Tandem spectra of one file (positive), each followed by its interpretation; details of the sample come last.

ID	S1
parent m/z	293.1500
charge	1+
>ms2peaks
> [293.1508, 100] (C15H21N2O4+ (precursor))
> [275.1391, 14] (C15H19N2O3+ loss of H2O)
> [247.1451, 8] (C14H19N2O2+ loss of CH2O2)
> [157.0862, 6] (C8H13O3+)
> [181.0864, 5] (C10H13O3+)
> [275.1036, 4]
> [233.0935, 4]
> [261.1232, 3] (C14H17N2O3+ loss of CH4O)
> [121.0649, 3] (C8H9O+)
> [216.1234, 3] (C10H18NO4+ loss of C5H3N)
> [231.1496, 2] (C14H19N2O+ loss of CH2O3)
> [107.0490, 2] (C7H7O+)
> [276.1212, 2]
> [257.1283, 2] (C15H17N2O2+ loss of 2 H2O)
> [139.0753, 2] (C8H11O2+)
> [85.0653, 2] (C5H9O+)
> [125.0602, 2] (C7H9O2+)
> [247.1071, 2] (C13H15N2O3+ loss of C2H6O)
Annotation: C15H21N2O4+; most likely C15H20N2O4 as [M+H]+. No structure assigned. (p = 0.72). tR 2.6 min.
Ranked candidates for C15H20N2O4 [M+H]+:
31% Epiderstatin, CC1CC(C)C(O)=NC1=CC(=O)CC1CC(=O)N=C(O)C1
6% Bripiodionen, CC(C)C1OC(=C2C(=O)C(CC(N)=O)N=C2O)C=CC1C
63% not listed

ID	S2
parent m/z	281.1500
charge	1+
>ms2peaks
> [281.1504, 100] (C14H21N2O4+ (precursor))
> [263.1390, 28] (C14H19N2O3+ loss of H2O)
> [147.0916, 11] (C9H11N2+)
> [263.1042, 8]
> [249.0941, 5]
> [235.1457, 5]
> [192.1019, 5] (C11H14NO2+ loss of C3H7NO2)
> [165.1027, 4] (C9H13N2O+)
> [264.1217, 4]
> [249.1232, 4] (C13H17N2O3+ loss of CH4O)
> [245.1283, 3] (C14H17N2O2+ loss of 2 H2O)
> [119.0854, 3] (C9H11+)
> [236.1279, 3] (C13H18NO3+ loss of CH3NO)
> [136.0620, 2]
> [175.1105, 2]
> [110.0604, 2] (C6H8NO+)
> [147.0805, 2] (C10H11O+)
> [236.0926, 2] (C12H14NO4+ loss of C2H7N)
Annotation: Ion formula C14H21N2O4+; adduct and structure open. (p = 0.94). tR 2.9 min.

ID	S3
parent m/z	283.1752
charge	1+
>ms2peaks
> [89.0599, 100] (C4H9O2+)
> [133.0861, 53] (C6H13O3+)
> [283.1710, 29]
> [75.0444, 17]
> [177.1125, 8] (C8H17O4+)
> [115.0755, 5]
> [265.1190, 4]
Annotation: Level 3: C12H26O7 | [M+H]+ | Hexaethylene glycol or isomer | C(COCCO)OCCOCCOCCOCCO. tR 2.8 min.

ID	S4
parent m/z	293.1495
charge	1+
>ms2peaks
> [293.1503, 100] (C15H21N2O4+ (precursor))
> [275.1393, 21] (C15H19N2O3+ loss of H2O)
> [219.0696, 5]
> [261.1237, 4] (C14H17N2O3+ loss of CH4O)
> [247.1465, 4]
> [162.0916, 4] (C10H12NO+)
> [275.1034, 4]
> [276.1234, 3] (C15H18NO4+ loss of NH3)
> [249.1601, 3] (C14H21N2O2+ loss of CO2)
> [177.1031, 3] (C10H13N2O+)
> [208.1207, 2] (C11H16N2O2+•)
> [147.0919, 2] (C9H11N2+)
> [233.1306, 2]
> [247.1074, 2] (C13H15N2O3+ loss of C2H6O)
> [248.1273, 2]
> [220.1196, 2]
> [230.1188, 2]
> [187.1108, 2]
Annotation: Ion formula C15H21N2O4+; adduct and structure open. May be an in-source fragment. (p = 1.00). tR 3.1 min.

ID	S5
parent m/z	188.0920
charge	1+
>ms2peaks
> [128.0707, 100] (C6H10NO2+ loss of C2H4O2)
> [146.0813, 83] (C6H12NO3+ loss of C2H2O)
> [114.0551, 45] (C5H8NO2+ loss of C3H6O2)
> [156.0656, 40] (C7H10NO3+ loss of CH4O)
> [86.0602, 19] (C4H8NO+)
> [96.0445, 16] (C5H6NO+ loss of C3H8O3)
> [188.0920, 9] (C8H14NO4+ (precursor))
> [82.0290, 5] (C4H4NO+)
> [129.0547, 3]
> [98.0601, 3]
Annotation: Ion formula C8H14NO4+; adduct and structure open. (p = 1.00). tR 2.8 min.

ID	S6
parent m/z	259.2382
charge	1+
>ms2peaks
> [259.2382, 100] (C14H31N2O2+ (precursor))
> [241.2277, 33] (C14H29N2O+ loss of H2O)
> [128.1071, 11] (C7H14NO+)
> [86.0966, 9] (C5H12N+)
> [182.1906, 6] (C12H24N+ loss of C2H7NO2)
> [217.1186, 4]
> [200.2012, 3] (C12H26NO+ loss of C2H5NO)
> [98.0965, 3]
> [157.1337, 2]
> [145.1336, 2] (C7H17N2O+)
> [88.0758, 1]
> [114.1278, 1]
Annotation: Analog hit: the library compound | CC(=O)NCCCCCNC(C)CO | [M+H]+ | delta +56.0626 | +C4H8. 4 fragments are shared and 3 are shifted. Likely C14H30N2O2, observed as [M+H]+. The link is tentative. tR 2.8 min.

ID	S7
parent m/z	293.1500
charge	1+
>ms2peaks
> [293.1510, 100] (C15H21N2O4+ (precursor))
> [275.1391, 20] (C15H19N2O3+ loss of H2O)
> [233.0927, 17] (C12H13N2O3+ loss of C3H8O)
> [247.1453, 6] (C14H19N2O2+ loss of CH2O2)
> [157.0866, 5] (C8H13O3+)
> [275.1030, 4]
> [247.1096, 4]
> [216.1221, 3]
> [261.1237, 3] (C14H17N2O3+ loss of CH4O)
> [276.1237, 2] (C15H18NO4+ loss of NH3)
> [136.0759, 2] (C8H10NO+)
> [257.1286, 2] (C15H17N2O2+ loss of 2 H2O)
> [219.1166, 2]
> [231.1502, 2] (C14H19N2O+ loss of CH2O3)
> [116.0706, 2] (C5H10NO2+)
> [249.1599, 2] (C14H21N2O2+ loss of CO2)
> [230.1181, 2] (C14H16NO2+ loss of CH5NO2)
> [109.0650, 2] (C7H9O+)
Annotation: Ion formula C15H21N2O4+; adduct and structure open. (p = 0.99). tR 2.7 min.

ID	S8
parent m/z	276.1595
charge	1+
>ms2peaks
> [276.1597, 100] (C16H22NO3+ (precursor))
> [258.1494, 4] (C16H20NO2+ loss of H2O)
> [124.0757, 2] (C7H10NO+)
> [126.0549, 2] (C6H8NO2+)
> [184.0978, 1] (C9H14NO3+ loss of C7H8)
> [170.0813, 1] (C8H12NO3+)
> [127.0391, 1] (C6H7O3+)
> [230.1185, 1] (C14H16NO2+ loss of C2H6O)
> [153.0548, 1] (C8H9O3+)
> [139.0755, 1] (C8H11O2+)
> [216.1387, 1] (C14H18NO+ loss of C2H4O2)
> [216.0664, 1]
> [230.1551, 1] (C15H20NO+ loss of CH2O2)
> [138.0917, 1] (C8H12NO+)
> [241.1064, 1]
> [258.1125, 1]
> [262.0347, 1]
> [138.0552, 1] (C7H8NO2+)
Annotation: Ion formula C16H22NO3+; adduct and structure open. (p = 0.98). tR 3.0 min.
Ranked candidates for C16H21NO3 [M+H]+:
29% Annotine, CC12CC34C5CCCN3CC=CC4(O)C1CC5OC2=O
17% Annotinine, CC1CC23C4CCCN2CC2OC2C13C1CC4OC1=O
9% CCCC12C3CCCN1C=CC(=O)C2C1CC3OC1=O
5% CC1CC(=O)C23CCCN4CCCC42C(=O)C(O)=C3C1
40% not listed

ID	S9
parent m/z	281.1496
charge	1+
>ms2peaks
> [281.1507, 100] (C14H21N2O4+ (precursor))
> [263.1393, 21] (C14H19N2O3+ loss of H2O)
> [147.0918, 12] (C9H11N2+)
> [245.1298, 6]
> [263.1047, 6]
> [264.1236, 5] (C14H18NO4+ loss of NH3)
> [165.1027, 5] (C9H13N2O+)
> [120.0808, 4] (C8H10N+)
> [235.1447, 4] (C13H19N2O2+ loss of CH2O2)
> [235.1102, 3]
> [218.1183, 3] (C13H16NO2+ loss of CH5NO2)
> [249.1240, 3] (C13H17N2O3+ loss of CH4O)
> [246.1125, 2] (C14H16NO3+ loss of H2O + NH3)
> [231.1145, 2]
> [195.1134, 2] (C10H15N2O2+ loss of C4H6O2)
> [218.0819, 2] (C12H12NO3+ loss of C2H9NO)
> [175.0755, 2] (C11H11O2+)
> [192.1022, 2] (C11H14NO2+ loss of C3H7NO2)
Annotation: Ion formula C14H21N2O4+; adduct and structure open. (p = 0.94). tR 2.7 min.

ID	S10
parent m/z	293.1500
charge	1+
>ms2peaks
> [293.1507, 100] (C15H21N2O4+ (precursor))
> [275.1396, 16] (C15H19N2O3+ loss of H2O)
> [247.1456, 5]
> [275.1031, 4]
> [167.0816, 3] (C8H11N2O2+)
> [231.1498, 2] (C14H19N2O+ loss of CH2O3)
> [247.1103, 2]
> [206.1189, 2]
> [276.1228, 2] (C15H18NO4+ loss of NH3)
> [261.1247, 2]
> [249.1594, 2] (C14H21N2O2+ loss of CO2)
> [124.0762, 2] (C7H10NO+)
> [265.1552, 2] (C14H21N2O3+ loss of CO)
> [122.0602, 2] (C7H8NO+)
> [257.1281, 2] (C15H17N2O2+ loss of 2 H2O)
> [123.0800, 2] (C8H11O+)
> [248.1284, 2] (C14H18NO3+ loss of CH3NO)
> [109.0647, 2] (C7H9O+)
Annotation: Ion formula C15H21N2O4+; adduct and structure open. (p = 0.99). tR 2.8 min.

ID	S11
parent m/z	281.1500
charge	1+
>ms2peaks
> [281.1500, 100] (C14H21N2O4+ (precursor))
> [147.0917, 19] (C9H11N2+)
> [263.1392, 15] (C14H19N2O3+ loss of H2O)
> [264.1233, 4] (C14H18NO4+ loss of NH3)
> [263.1047, 3]
> [249.1231, 2] (C13H17N2O3+ loss of CH4O)
> [235.1465, 2]
> [245.1286, 2] (C14H17N2O2+ loss of 2 H2O)
> [165.1027, 2] (C9H13N2O+)
> [218.1178, 2] (C13H16NO2+ loss of CH5NO2)
> [235.1075, 2] (C12H15N2O3+ loss of C2H6O)
> [246.1121, 2] (C14H16NO3+ loss of H2O + NH3)
> [133.1012, 1] (C10H13+)
> [175.1115, 1] (C12H15O+)
> [236.1288, 1] (C13H18NO3+ loss of CH3NO)
> [161.0965, 1] (C11H13O+)
> [131.0339, 1] (C5H7O4+)
> [176.1072, 1] (C11H14NO+)
Annotation: Ion formula C14H21N2O4+; adduct and structure open. (p = 0.94). tR 2.8 min.

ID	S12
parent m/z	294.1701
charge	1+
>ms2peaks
> [294.1702, 100] (C16H24NO4+ (precursor))
> [102.0551, 16] (C4H8NO2+)
> [266.1385, 5] (C14H20NO4+ loss of C2H4)
> [276.1605, 4] (C16H22NO3+ loss of H2O)
> [248.1272, 4]
> [276.1241, 3]
> [120.0809, 3] (C8H10N+)
> [177.0768, 2]
> [277.1187, 2]
> [179.1071, 2] (C11H15O2+)
> [142.0865, 2] (C7H12NO2+)
> [276.0871, 2]
> [84.0810, 2] (C5H10N+)
> [158.0888, 2]
> [107.0492, 2] (C7H7O+)
> [230.1536, 2] (C15H20NO+ loss of CH2O2 + H2O)
> [258.1129, 1]
> [141.0547, 1] (C7H9O3+)
Annotation: Ion formula probably C16H24NO4+. (p = 0.89). tR 2.7 min.

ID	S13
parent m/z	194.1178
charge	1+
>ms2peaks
> [194.1175, 100] (C11H16NO2+ (precursor))
> [176.1072, 41] (C11H14NO+ loss of H2O)
> [135.0441, 9] (C8H7O2+ loss of C3H9N)
> [161.0838, 7] (C10H11NO+•)
> [179.0943, 6] (C10H13NO2+•)
> [162.0917, 5] (C10H12NO+ loss of CH4O)
> [136.0762, 4] (C8H10NO+ loss of C3H6O)
> [137.0826, 3]
> [176.0720, 3]
> [151.0995, 3]
> [150.0918, 3] (C9H12NO+ loss of C2H4O)
> [166.0863, 3] (C9H12NO2+ loss of C2H4)
> [148.0755, 2] (C9H10NO+ loss of C2H6O)
> [120.0808, 2] (C8H10N+ loss of C3H6O2)
> [134.0960, 2]
> [148.1119, 2]
> [152.0709, 2]
> [107.0491, 2]
Annotation: C11H16NO2+; most likely C11H15NO2 as [M+H]+. No structure assigned. (p = 0.85). tR 2.7 min.

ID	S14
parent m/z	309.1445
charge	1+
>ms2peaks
> [309.1450, 100] (C15H21N2O5+ (precursor))
> [291.1338, 25] (C15H19N2O4+ loss of H2O)
> [277.1187, 10] (C14H17N2O4+ loss of CH4O)
> [292.1195, 6]
> [273.1231, 6] (C15H17N2O3+ loss of 2 H2O)
> [291.0976, 6]
> [259.1078, 6] (C14H15N2O3+ loss of CH6O2)
> [263.1388, 5] (C14H19N2O3+ loss of CH2O2)
> [247.1449, 4] (C14H19N2O2+ loss of CH2O3)
> [249.1254, 4]
> [246.1118, 4] (C14H16NO3+ loss of CH5NO2)
> [86.0966, 3] (C5H12N+)
> [84.0811, 3] (C5H10N+)
> [124.0756, 3] (C7H10NO+)
> [218.1183, 3] (C13H16NO2+ loss of C2H5NO3)
> [265.1557, 3] (C14H21N2O3+ loss of CO2)
> [110.0600, 2] (C6H8NO+)
> [264.1244, 2]
Annotation: Ion formula C15H21N2O5+; adduct and structure open. (p = 1.00). tR 2.6 min.

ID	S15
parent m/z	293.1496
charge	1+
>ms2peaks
> [293.1512, 100] (C15H21N2O4+ (precursor))
> [275.1392, 17] (C15H19N2O3+ loss of H2O)
> [249.1598, 4] (C14H21N2O2+ loss of CO2)
> [275.1031, 3]
> [261.1330, 3]
> [247.1460, 3]
> [258.1124, 2] (C15H16NO3+ loss of H2O + NH3)
> [276.1242, 2] (C15H18NO4+ loss of NH3)
> [162.0915, 2] (C10H12NO+)
> [248.1269, 2]
> [97.0653, 2] (C6H9O+)
> [127.0503, 2] (C5H7N2O2+)
> [261.0865, 1]
> [231.1507, 1]
> [173.0964, 1] (C12H13O+)
> [247.1065, 1]
> [230.1179, 1] (C14H16NO2+ loss of CH5NO2)
> [95.0492, 1] (C6H7O+)
Annotation: Ion formula C15H21N2O4+; adduct and structure open. (p = 1.00). tR 3.0 min.
Ranked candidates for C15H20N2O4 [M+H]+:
11% Epiderstatin, CC1CC(C)C(O)=NC1=CC(=O)CC1CC(=O)N=C(O)C1
89% not listed

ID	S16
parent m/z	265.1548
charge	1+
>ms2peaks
> [265.1548, 100] (C14H21N2O3+ (precursor))
> [247.1443, 49] (C14H19N2O2+ loss of H2O)
> [219.1499, 13] (C13H19N2O+ loss of CH2O2)
> [247.1125, 6]
> [248.1281, 3] (C14H18NO3+ loss of NH3)
> [206.1178, 2] (C12H16NO2+ loss of C2H5NO)
> [138.1026, 2]
> [229.1356, 2]
> [203.1191, 2]
> [177.1031, 2]
> [220.0974, 2]
> [219.1143, 2]
Annotation: Ion formula C14H21N2O3+; adduct and structure open. (p = 1.00). tR 3.1 min.

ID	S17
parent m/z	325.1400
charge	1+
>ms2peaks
> [136.0759, 100] (C8H10NO+)
> [153.1024, 64] (C8H13N2O+)
> [278.1388, 41]
> [325.1397, 35] (C15H21N2O6+ (precursor))
> [218.1178, 21] (C13H16NO2+)
> [307.1281, 19]
> [250.1439, 16] (C14H20NO3+ loss of CHNO3)
> [155.0706, 15] (C8H11O3+)
> [124.0758, 15] (C7H10NO+)
> [307.1653, 12]
> [108.0809, 11] (C7H10N+)
> [173.0962, 10] (C12H13O+)
> [190.1229, 8] (C12H16NO+)
> [262.1076, 8] (C14H16NO4+ loss of CH5NO2)
> [247.1447, 7] (C14H19N2O2+ loss of CH2O4)
> [308.1133, 7] (C15H18NO6+ loss of NH3)
> [279.1326, 7]
> [230.1178, 6] (C14H16NO2+ loss of CH5NO4)
Annotation: Ion formula C15H21N2O6+; adduct and structure open. (p = 0.99). tR 3.1 min.

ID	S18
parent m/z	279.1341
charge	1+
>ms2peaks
> [279.1346, 100] (C14H19N2O4+ (precursor))
> [261.1237, 34] (C14H17N2O3+ loss of H2O)
> [173.1763, 10]
> [95.0493, 9] (C6H7O+)
> [113.1073, 6] (C6H13N2+)
> [149.0237, 6] (C8H5O3+)
> [233.1310, 6]
> [247.1086, 5] (C13H15N2O3+ loss of CH4O)
> [235.1447, 5] (C13H19N2O2+ loss of CO2)
> [261.1591, 5]
> [229.0978, 4] (C13H13N2O2+ loss of CH6O2)
> [262.1067, 4]
> [217.1350, 3]
> [261.0878, 3]
> [139.0755, 3] (C8H11O2+)
> [243.1132, 3] (C14H15N2O2+ loss of 2 H2O)
> [190.1229, 3] (C12H16NO+ loss of C2H3NO3)
> [234.1128, 2] (C13H16NO3+ loss of CH3NO)
Annotation: Ion formula C14H19N2O4+; adduct and structure open. (p = 0.91). tR 3.0 min.

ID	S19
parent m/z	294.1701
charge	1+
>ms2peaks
> [294.1700, 100] (C16H24NO4+ (precursor))
> [276.1598, 6] (C16H22NO3+ loss of H2O)
> [276.1237, 5]
> [96.0809, 3] (C6H10N+)
> [230.1546, 3] (C15H20NO+ loss of CH2O2 + H2O)
> [248.1655, 3] (C15H22NO2+ loss of CH2O2)
> [179.1067, 2] (C11H15O2+)
> [262.0349, 2]
> [277.1184, 1]
> [248.1274, 1]
> [276.1954, 1]
> [280.0449, 1]
> [276.0876, 1]
> [165.0905, 1] (C10H13O2+)
> [250.1810, 1] (C15H24NO2+ loss of CO2)
> [216.1025, 1] (C13H14NO2+ loss of C3H10O2)
> [84.0809, 1] (C5H10N+)
> [194.1176, 1] (C11H16NO2+)
Annotation: Ion formula C16H24NO4+; adduct and structure open. (p = 1.00). tR 2.8 min.

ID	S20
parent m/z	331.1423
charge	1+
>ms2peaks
> [139.0061, 100] (C3H7O4S+)
> [120.9956, 26] (C3H5O3S+)
> [197.0481, 23] (C6H13O5S+)
> [157.0168, 15] (C3H9O5S+)
> [117.0911, 14] (C6H13O2+)
Annotation: C12H27O8S+; most likely C12H26O8S as [M+H]+. No structure assigned. (p = 0.91). tR 3.0 min.
Ranked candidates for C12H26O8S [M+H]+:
6% CC(O)COC(C)COC(C)COCC(O)CS(=O)(=O)O (in silico)
6% CC(CO)OCC(C)OCC(C)OCC(O)CS(=O)(=O)O (in silico)
88% not listed

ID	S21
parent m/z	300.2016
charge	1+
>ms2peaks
> [89.0598, 100] (C4H9O2+ (*CCOCCO))
> [133.0860, 62] (C6H13O3+ (*CCOCCOCCO))
> [283.1752, 49] (C12H27O7+ loss of NH3)
> [177.1124, 19]
> [195.1230, 4]
> [239.1492, 4]
Annotation: Hexaethylene glycol, OCCOCCOCCOCCOCCOCCO; C12H26O7, [M+NH4]+. No standard was run. Likely class: Organooxygen compounds. (p = 0.95). tR 2.9 min.
Ranked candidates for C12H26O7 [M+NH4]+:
95% Hexaethylene glycol, OCCOCCOCCOCCOCCOCCO
5% not listed

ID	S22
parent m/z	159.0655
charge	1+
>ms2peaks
> [159.0657, 100] (C7H11O4+ (precursor))
> [99.0442, 52] (C5H7O2+ loss of C2H4O2)
> [128.9510, 20]
> [117.0548, 18] (C5H9O3+ loss of C2H2O)
> [113.0597, 17] (C6H9O2+ loss of CH2O2)
> [146.9616, 13]
> [85.0287, 13] (C4H5O2+ loss of C3H6O2)
> [114.0915, 11]
> [135.9455, 10]
> [141.1107, 8]
> [114.0551, 8]
> [127.0393, 8] (C6H7O3+ loss of CH4O)
> [153.9559, 7]
> [132.0810, 7]
> [81.0338, 7] (C5H5O+ loss of C2H6O3)
> [125.9611, 6]
> [90.9478, 6]
> [99.0803, 6]
Annotation: Ion formula C7H11O4+; adduct and structure open. May be an in-source fragment. (p = 0.97). tR 2.5 min.

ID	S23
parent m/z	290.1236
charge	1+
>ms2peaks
> [138.0552, 100] (C7H8NO2+)
> [144.0657, 20] (C6H10NO3+)
> [126.0551, 17] (C6H8NO2+)
> [168.0658, 16] (C8H10NO3+)
> [186.0764, 11] (C8H12NO4+)
> [184.1085, 7]
> [96.0445, 6] (C5H6NO+)
> [98.0602, 6] (C5H8NO+)
> [84.0446, 4] (C4H6NO+)
> [85.0286, 3]
> [99.0442, 3]
Annotation: Ion formula C12H20NO7+; adduct and structure open. Likely class: Organooxygen compounds. (p = 1.00). tR 2.6 min.

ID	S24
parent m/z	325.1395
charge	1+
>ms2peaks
> [325.1398, 100] (C15H21N2O6+ (precursor))
> [307.1286, 53] (C15H19N2O5+ loss of H2O)
> [308.1117, 26]
> [279.1331, 22]
> [293.1139, 21] (C14H17N2O5+ loss of CH4O)
> [136.0758, 20] (C8H10NO+)
> [280.1171, 20]
> [307.1671, 17]
> [124.0758, 16] (C7H10NO+)
> [290.1028, 14] (C15H16NO5+ loss of H2O + NH3)
> [262.1078, 14] (C14H16NO4+ loss of CH5NO2)
> [261.1216, 13]
> [289.1152, 12]
> [173.0962, 12] (C12H13O+)
> [265.1178, 12] (C13H17N2O4+ loss of C2H4O2)
> [234.1125, 11] (C13H16NO3+ loss of C2H5NO3)
> [218.1178, 11] (C13H16NO2+)
> [153.1027, 9] (C8H13N2O+)
Annotation: Ion formula C15H21N2O6+; adduct and structure open. (p = 0.91). tR 2.9 min.

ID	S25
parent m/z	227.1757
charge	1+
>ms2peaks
> [100.1121, 100] (C6H14N+)
> [227.1756, 46] (C12H23N2O2+ (precursor))
> [209.1650, 32] (C12H21N2O+ loss of H2O)
> [83.0857, 4] (C6H11+)
Annotation: Ion formula C12H23N2O2+; adduct and structure open. (p = 1.00). tR 2.9 min.

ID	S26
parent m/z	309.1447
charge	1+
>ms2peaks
> [309.1447, 100] (C15H21N2O5+ (precursor))
> [291.1336, 27] (C15H19N2O4+ loss of H2O)
> [265.1546, 24] (C14H21N2O3+ loss of CO2)
> [247.1444, 16] (C14H19N2O2+ loss of CH2O3)
> [144.0810, 15] (C10H10N+)
> [277.1184, 11] (C14H17N2O4+ loss of CH4O)
> [291.0971, 10]
> [292.1184, 10] (C15H18NO5+ loss of NH3)
> [230.1181, 8] (C14H16NO2+ loss of CH5NO3)
> [263.1381, 8]
> [202.1228, 8] (C13H16NO+)
> [135.0474, 8]
> [273.1227, 7] (C15H17N2O3+ loss of 2 H2O)
> [113.0598, 6] (C6H9O2+)
> [160.0758, 6] (C10H10NO+)
> [248.1284, 6] (C14H18NO3+ loss of CH3NO2)
> [231.1148, 6]
> [246.1128, 5] (C14H16NO3+ loss of CH5NO2)
Annotation: Ion formula C15H21N2O5+; adduct and structure open. (p = 1.00). tR 3.1 min.

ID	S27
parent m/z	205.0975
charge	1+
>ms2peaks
> [188.0709, 100] (C11H10NO2+ loss of NH3)
> [146.0602, 79] (C9H8NO+ loss of C2H5NO)
> [144.0810, 13] (C10H10N+ loss of CH3NO2)
> [118.0653, 10] (C8H8N+ loss of C3H5NO2)
> [205.0980, 9] (C11H13N2O2+ (precursor))
> [159.0920, 8] (C10H11N2+ loss of CH2O2)
> [132.0808, 4] (C9H10N+ loss of C2H3NO2)
> [170.0603, 4] (C11H8NO+ loss of H2O + NH3)
Annotation: [M+H]+ of Tryptophan (C11H12N2O2); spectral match. NC(Cc1c[nH]c2ccccc12)C(=O)O The spectrum does not separate it from O=C(O)CNCc1c[nH]c2ccccc12. tR 2.6 min.

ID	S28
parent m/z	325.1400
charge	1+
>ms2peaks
> [325.1401, 100] (C15H21N2O6+ (precursor))
> [307.1289, 46] (C15H19N2O5+ loss of H2O)
> [289.1175, 14]
> [279.1334, 13] (C14H19N2O4+ loss of CH2O2)
> [195.0800, 12] (C14H11O+)
> [308.1112, 12]
> [293.1131, 12] (C14H17N2O5+ loss of CH4O)
> [140.0707, 10] (C7H10NO2+)
> [262.1068, 8] (C14H16NO4+ loss of CH5NO2)
> [261.1218, 7]
> [290.1035, 7] (C15H16NO5+ loss of H2O + NH3)
> [307.1649, 6]
> [280.1168, 6]
> [275.1040, 5]
> [263.1396, 5] (C14H19N2O3+ loss of CH2O3)
> [134.0273, 5]
> [124.0757, 5] (C7H10NO+)
> [205.0836, 5]
Annotation: Ion formula C15H21N2O6+; adduct and structure open. (p = 0.99). tR 2.6 min.

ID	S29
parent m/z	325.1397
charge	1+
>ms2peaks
> [325.1398, 100] (C15H21N2O6+ (precursor))
> [307.1284, 52] (C15H19N2O5+ loss of H2O)
> [140.0708, 31] (C7H10NO2+)
> [308.1115, 19]
> [289.1171, 14]
> [279.1331, 14]
> [293.1144, 13] (C14H17N2O5+ loss of CH4O)
> [205.0857, 12] (C12H13O3+)
> [262.1069, 11] (C14H16NO4+ loss of CH5NO2)
> [293.1601, 10]
> [265.1147, 10]
> [307.1648, 9]
> [290.1007, 9]
> [280.1173, 9] (C14H18NO5+ loss of CH3NO)
> [124.0758, 8] (C7H10NO+)
> [307.0902, 7]
> [218.1184, 7] (C13H16NO2+)
> [219.0999, 7]
Annotation: Ion formula C15H21N2O6+; adduct and structure open. (p = 0.99). tR 2.7 min.

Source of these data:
Source given for the study: environmental samples
Instrument: Q Exactive
Preparation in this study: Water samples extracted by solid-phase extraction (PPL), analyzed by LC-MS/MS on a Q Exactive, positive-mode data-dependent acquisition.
Setting: coral reef, Moorea
Material: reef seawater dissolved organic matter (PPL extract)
Extract: solid-phase extraction (PPL)
Data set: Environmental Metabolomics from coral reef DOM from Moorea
